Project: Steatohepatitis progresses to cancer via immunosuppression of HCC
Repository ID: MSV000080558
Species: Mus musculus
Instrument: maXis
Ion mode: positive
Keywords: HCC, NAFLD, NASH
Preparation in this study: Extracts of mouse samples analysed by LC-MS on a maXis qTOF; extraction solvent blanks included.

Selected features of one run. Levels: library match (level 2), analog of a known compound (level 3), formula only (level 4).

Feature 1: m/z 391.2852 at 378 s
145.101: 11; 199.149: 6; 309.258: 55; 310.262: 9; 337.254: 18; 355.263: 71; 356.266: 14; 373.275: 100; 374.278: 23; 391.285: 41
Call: Peaks explained: 373.275 C24H37O3+, 355.263 C24H35O2+, 309.258 C23H33+. [M+H]+, C24H38O4, CC(CCC(=O)O)C1CCC2C3CCC4CC(O)CCC4(C)C3CC(=O)C12C, 12-Ketolithocholic acid [level 2]. Class: Lipids and lipid-like molecules / Steroids and steroid derivatives.

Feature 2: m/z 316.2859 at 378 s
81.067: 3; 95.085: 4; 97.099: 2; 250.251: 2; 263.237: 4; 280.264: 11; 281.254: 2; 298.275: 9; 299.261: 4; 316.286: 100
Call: Main product ions: 298.275 C18H36NO2+, 280.264 C18H34NO+, 263.237 C18H31O+, 95.085 C7H11+. Ion formula C18H38NO3+; adduct and structure open.
Ranked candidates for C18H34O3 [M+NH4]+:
11% FA 18:1+1O, CCCCCCCCC1OC1CCCCCCCC(=O)O
89% none of these

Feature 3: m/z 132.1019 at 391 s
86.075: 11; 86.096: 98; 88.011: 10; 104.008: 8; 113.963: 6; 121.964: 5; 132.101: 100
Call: C6H14NO2+; most likely C6H13NO2 as [M+H]+. No structure assigned. Class: Carboxylic acids and derivatives.
Ranked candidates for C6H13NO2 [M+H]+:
21% Isoleucine, CCC(C)C(N)C(=O)O
6% Leucine, CC(C)CC(N)C(=O)O
73% none of these

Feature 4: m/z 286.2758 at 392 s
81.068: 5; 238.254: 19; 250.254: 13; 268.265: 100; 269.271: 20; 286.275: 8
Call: Peaks explained: 268.265 C17H34NO+, 238.254 C16H32N+. C17H36NO2+; most likely C17H35NO2 as [M+H]+. No structure assigned. Class: Organooxygen compounds.

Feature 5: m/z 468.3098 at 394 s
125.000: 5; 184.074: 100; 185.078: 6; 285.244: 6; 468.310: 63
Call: Ion formula C22H47NO7P+; adduct and structure open. Class: Glycerophospholipids.

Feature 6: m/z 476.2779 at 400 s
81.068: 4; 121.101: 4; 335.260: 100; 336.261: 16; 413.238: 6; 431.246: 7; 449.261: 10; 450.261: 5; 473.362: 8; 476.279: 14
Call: Assigned ions: 450.261 C21H41NO7P+, 335.260 C21H35O3+. lysophosphatidylethanolamine; LPE 18:3; C23H42NO7P; [M+H]+.

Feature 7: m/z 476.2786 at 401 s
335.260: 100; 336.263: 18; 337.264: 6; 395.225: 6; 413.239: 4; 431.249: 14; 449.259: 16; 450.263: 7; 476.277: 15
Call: Level 3: LPE 18:3 | C23H42NO7P | [M+H]+.

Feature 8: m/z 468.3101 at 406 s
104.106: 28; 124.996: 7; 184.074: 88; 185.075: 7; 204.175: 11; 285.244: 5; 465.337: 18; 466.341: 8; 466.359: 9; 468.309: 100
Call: lysophosphatidylcholine; LPC 14:0; C22H46NO7P; [M+H]+.

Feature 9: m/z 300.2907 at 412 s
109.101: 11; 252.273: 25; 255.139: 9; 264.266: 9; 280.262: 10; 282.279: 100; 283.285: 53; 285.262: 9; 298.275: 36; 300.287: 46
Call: Fragments: 282.279 C18H36NO+, 109.101 C8H13+. Ion formula C18H38NO2+; adduct and structure open.

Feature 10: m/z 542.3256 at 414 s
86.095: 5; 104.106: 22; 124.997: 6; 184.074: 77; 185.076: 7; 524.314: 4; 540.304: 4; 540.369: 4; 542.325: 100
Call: Fragment formulas: 524.314 C28H47NO6P+, 184.074 C5H15NO4P+, 104.106 C5H14NO+. lysophosphatidylcholine; LPC 20:5; C28H48NO7P; [M+H]+.

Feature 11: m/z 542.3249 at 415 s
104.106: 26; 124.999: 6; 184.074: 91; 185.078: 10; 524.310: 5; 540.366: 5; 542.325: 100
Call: Peaks explained: 184.074 C5H15NO4P+, 124.999 C2H6O4P+, 104.106 C5H14NO+. LPC 20:5, C28H48NO7P, [M+H]+; lysophosphatidylcholine by its class-specific fragments.

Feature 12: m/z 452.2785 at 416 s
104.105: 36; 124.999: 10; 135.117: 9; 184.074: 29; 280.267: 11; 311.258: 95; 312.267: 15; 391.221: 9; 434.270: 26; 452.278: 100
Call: Fragments: 311.258 C19H35O3+, 184.074 C5H15NO4P+. Ion formula C21H43NO7P+; adduct and structure open. Class: Glycerophospholipids.

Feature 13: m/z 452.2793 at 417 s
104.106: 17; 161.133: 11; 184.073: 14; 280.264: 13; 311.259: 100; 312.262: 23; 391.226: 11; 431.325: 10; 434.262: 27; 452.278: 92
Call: Fragment formulas: 311.259 C19H35O3+, 184.073 C5H15NO4P+. Ion formula C21H43NO7P+; adduct and structure open. Class: Glycerophospholipids.

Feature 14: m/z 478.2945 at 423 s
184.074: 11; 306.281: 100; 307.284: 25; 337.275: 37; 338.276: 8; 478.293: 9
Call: Fragment formulas: 337.275 C21H37O3+, 306.281 C20H36NO+, 184.074 C5H15NO4P+. Ion formula C23H45NO7P+; adduct and structure open. Class: Glycerophospholipids.

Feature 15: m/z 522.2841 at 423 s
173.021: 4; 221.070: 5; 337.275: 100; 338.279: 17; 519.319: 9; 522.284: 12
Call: Ion formula C24H45NO9P+; adduct and structure open. Class: Glycerophospholipids.

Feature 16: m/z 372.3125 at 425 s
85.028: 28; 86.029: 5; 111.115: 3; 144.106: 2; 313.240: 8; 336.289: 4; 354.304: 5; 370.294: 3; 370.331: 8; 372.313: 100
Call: Fragment formulas: 336.289 C21H38NO2+, 85.028 C4H5O2+. Ion formula C21H42NO4+; adduct and structure open. Class: Fatty Acyls.

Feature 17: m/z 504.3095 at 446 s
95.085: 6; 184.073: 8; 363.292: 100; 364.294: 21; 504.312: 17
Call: Fragments: 184.073 C5H15NO4P+, 95.085 C7H11+. Ion formula C25H47NO7P+; adduct and structure open. Class: Glycerophospholipids.

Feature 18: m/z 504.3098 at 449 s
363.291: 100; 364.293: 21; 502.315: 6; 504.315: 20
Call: Lipid: LPE 20:3 (C25H46NO7P, [M+H]+).

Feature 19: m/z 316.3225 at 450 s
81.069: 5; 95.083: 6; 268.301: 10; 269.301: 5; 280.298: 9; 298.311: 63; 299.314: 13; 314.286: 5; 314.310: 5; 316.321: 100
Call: Peaks explained: 298.311 C19H40NO+, 280.298 C19H38N+. Ion formula C19H42NO2+; adduct and structure open.

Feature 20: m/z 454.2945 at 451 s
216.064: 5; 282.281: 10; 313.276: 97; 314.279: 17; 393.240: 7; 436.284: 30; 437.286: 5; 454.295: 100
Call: Fragment formulas: 436.284 C21H43NO6P+, 393.240 C19H38O6P+. Lipid: LPE 16:0 (C21H44NO7P, [M+H]+).

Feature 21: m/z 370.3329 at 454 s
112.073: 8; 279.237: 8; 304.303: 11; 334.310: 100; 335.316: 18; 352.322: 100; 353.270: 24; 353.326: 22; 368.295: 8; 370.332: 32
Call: Ion formula C22H44NO3+; adduct and structure open.

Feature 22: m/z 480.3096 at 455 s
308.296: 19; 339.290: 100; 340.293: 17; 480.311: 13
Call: Assigned ions: 339.290 C21H39O3+, 308.296 C20H38NO+. Lipid: LPE 18:1 (C23H46NO7P, [M+H]+). Double-bond position and branching are not determined.

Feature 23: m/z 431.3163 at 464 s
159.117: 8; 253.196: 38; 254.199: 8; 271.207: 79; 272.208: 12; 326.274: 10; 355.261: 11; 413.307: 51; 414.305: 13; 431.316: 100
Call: Peaks explained: 413.307 C27H41O3+, 271.207 C19H27O+, 253.196 C19H25+. Ion formula C27H43O4+; adduct and structure open. Class: Steroids and steroid derivatives.

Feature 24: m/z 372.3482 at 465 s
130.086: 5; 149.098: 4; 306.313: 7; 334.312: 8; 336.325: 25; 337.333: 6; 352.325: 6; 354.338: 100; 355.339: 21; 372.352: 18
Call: Fragments: 354.338 C22H44NO2+, 336.325 C22H42NO+. C22H46NO3+; most likely C22H45NO3 as [M+H]+. No structure assigned.

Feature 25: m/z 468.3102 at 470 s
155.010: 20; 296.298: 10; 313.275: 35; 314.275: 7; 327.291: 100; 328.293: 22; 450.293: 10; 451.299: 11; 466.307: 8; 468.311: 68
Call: Assigned ions: 327.291 C20H39O3+, 313.275 C19H37O3+, 155.010 C3H8O5P+. LPE 17:0, C22H46NO7P, [M+H]+; lysophosphatidylethanolamine by its class-specific fragments.

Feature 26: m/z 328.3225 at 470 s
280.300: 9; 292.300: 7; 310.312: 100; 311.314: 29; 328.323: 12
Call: Fragment formulas: 310.312 C20H40NO+, 292.300 C20H38N+, 280.300 C19H38N+. C20H42NO2+; most likely C20H41NO2 as [M+H]+. No structure assigned. Class: Organooxygen compounds.

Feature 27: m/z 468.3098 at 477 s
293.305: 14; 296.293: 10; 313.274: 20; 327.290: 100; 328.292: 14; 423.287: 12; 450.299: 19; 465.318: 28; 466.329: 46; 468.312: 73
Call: Main product ions: 450.299 C22H45NO6P+, 423.287 C21H44O6P+, 327.290 C20H39O3+, 313.274 C19H37O3+. LPE 17:0, C22H46NO7P, [M+H]+; lysophosphatidylethanolamine by its class-specific fragments. The spectrum gives chain length, not branching or attachment site.

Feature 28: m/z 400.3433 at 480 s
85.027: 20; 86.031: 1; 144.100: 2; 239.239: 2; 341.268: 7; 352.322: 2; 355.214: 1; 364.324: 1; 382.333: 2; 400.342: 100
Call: Fragments: 352.322 C22H42NO2+, 341.268 C20H37O4+. Lipid: CAR 16:0 (C23H45NO4, [M+H]+).

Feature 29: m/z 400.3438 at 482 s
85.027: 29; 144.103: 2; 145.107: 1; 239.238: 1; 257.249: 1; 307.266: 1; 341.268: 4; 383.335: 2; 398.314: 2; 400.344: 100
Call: Fragments: 341.268 C20H37O4+, 239.238 C16H31O+, 144.103 C7H14NO2+. acylcarnitine; CAR 16:0; C23H45NO4; [M+H]+.

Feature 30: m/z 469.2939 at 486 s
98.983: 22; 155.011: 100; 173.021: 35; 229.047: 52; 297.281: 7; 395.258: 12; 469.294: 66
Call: Main product ions: 229.047 C6H14O7P+, 173.021 C3H10O6P+, 155.011 C3H8O5P+. [M+H]+ of LPG O-16:1, C22H45O8P.

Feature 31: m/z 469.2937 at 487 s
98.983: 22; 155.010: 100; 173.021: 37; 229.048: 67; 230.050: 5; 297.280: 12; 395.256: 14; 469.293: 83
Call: Fragments: 229.048 C6H14O7P+, 155.010 C3H8O5P+. [M+H]+ of LPG O-16:1, C22H45O8P.

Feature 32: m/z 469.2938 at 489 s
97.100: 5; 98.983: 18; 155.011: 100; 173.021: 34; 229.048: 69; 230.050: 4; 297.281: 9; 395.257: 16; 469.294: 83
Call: Peaks explained: 395.257 C19H40O6P+, 173.021 C3H10O6P+, 155.011 C3H8O5P+, 97.100 C7H13+. [M+H]+ of LPG O-16:1, C22H45O8P.

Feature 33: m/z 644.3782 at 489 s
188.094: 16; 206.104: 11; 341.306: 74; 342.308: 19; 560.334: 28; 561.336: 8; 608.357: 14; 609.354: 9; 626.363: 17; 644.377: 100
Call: Assigned ions: 626.363 C29H57NO11P+, 608.357 C29H55NO10P+, 560.334 C28H51NO8P+, 341.306 C21H41O3+. C29H59NO12P+; most likely C29H58NO12P as [M+H]+. No structure assigned. Class: Glycerophospholipids.
Ranked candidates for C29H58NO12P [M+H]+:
32% CCCCCCCCCCCCCCCCCC(=O)OCC(O)COP(=O)(O)OCCNCC1(O)OCC(O)C(O)C1O
17% CCCCCCCCCCCCCCCCCC(=O)OC(CO)COP(=O)(O)OCCNCC1(O)OCC(O)C(O)C1O
51% none of these

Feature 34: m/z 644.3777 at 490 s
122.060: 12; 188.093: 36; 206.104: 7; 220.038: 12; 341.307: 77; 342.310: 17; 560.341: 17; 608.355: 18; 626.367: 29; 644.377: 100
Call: Fragment formulas: 626.367 C29H57NO11P+, 608.355 C29H55NO10P+, 122.060 C7H8NO+. C29H59NO12P+; most likely C29H58NO12P as [M+H]+. No structure assigned. Class: Glycerophospholipids.
Ranked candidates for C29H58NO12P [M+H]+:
32% CCCCCCCCCCCCCCCCCC(=O)OCC(O)COP(=O)(O)OCCNCC1(O)OCC(O)C(O)C1O
17% CCCCCCCCCCCCCCCCCC(=O)OC(CO)COP(=O)(O)OCCNCC1(O)OCC(O)C(O)C1O
51% none of these

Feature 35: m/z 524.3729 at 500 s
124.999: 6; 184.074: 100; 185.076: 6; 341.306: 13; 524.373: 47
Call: Fragments: 341.306 C21H41O3+, 184.074 C5H15NO4P+, 124.999 C2H6O4P+. Ion formula C26H55NO7P+; adduct and structure open. Class: Glycerophospholipids.

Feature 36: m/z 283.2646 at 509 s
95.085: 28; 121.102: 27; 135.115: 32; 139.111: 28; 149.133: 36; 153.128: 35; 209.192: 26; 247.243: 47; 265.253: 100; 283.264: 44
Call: Fragments: 265.253 C18H33O+, 247.243 C18H31+, 149.133 C11H17+. Ion formula C18H35O2+; adduct and structure open.

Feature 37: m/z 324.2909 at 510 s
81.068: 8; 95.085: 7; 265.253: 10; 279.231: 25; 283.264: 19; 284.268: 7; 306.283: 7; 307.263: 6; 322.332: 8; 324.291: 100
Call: Assigned ions: 283.264 C18H35O2+, 279.231 C18H31O2+, 265.253 C18H33O+. Ion formula C20H38NO2+; adduct and structure open.

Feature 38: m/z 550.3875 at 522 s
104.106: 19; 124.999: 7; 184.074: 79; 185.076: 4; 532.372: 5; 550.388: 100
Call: Main product ions: 184.074 C5H15NO4P+, 124.999 C2H6O4P+. Fragments are those of a lysophosphatidylcholine. Mass fits LPC 20:1, C28H56NO7P, as [M+H]+.
